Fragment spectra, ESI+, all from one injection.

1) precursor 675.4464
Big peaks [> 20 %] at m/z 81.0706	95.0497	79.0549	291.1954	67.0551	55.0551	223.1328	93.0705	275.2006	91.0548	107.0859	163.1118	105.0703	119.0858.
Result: Composition C39H63O9+; not identified further. Confidence 0.93. Energy setting: 27.5.
Fragment ions: 55.0551 C4H7+ | 67.0551 C5H7+ | 79.0549 C6H7+ | 81.0706 C6H9+ | 91.0548 C7H7+ | 93.0705 C7H9+ | 95.0497 C6H7O+ | 105.0703 C8H9+ | 107.0859 C8H11+ | 119.0858 C9H11+ | 163.1118 C11H15O+ | 223.1328 C13H19O3+ | 275.2006 C18H27O2+ | 291.1954 C18H27O3+

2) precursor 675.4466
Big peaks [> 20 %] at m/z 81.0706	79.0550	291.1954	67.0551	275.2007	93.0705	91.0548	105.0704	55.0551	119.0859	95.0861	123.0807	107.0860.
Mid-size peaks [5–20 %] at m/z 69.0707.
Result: Composition C39H63O9+; not identified further. Confidence 0.93. Energy setting: 27.5.
Fragment ions: 55.0551 C4H7+ | 67.0551 C5H7+ | 69.0707 C5H9+ | 79.0550 C6H7+ | 81.0706 C6H9+ | 91.0548 C7H7+ | 93.0705 C7H9+ | 95.0861 C7H11+ | 105.0704 C8H9+ | 107.0860 C8H11+ | 119.0859 C9H11+ | 123.0807 C8H11O+ | 275.2007 C18H27O2+ | 291.1954 C18H27O3+

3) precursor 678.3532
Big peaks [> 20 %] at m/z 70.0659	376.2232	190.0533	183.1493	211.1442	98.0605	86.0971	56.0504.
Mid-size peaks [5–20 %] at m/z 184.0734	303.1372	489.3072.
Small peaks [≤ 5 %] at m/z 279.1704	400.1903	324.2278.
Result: Not annotated. Energy setting: 27.5.

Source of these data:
Source given for the study: Persicaria chinensis
MS platform: Q Exactive
Study: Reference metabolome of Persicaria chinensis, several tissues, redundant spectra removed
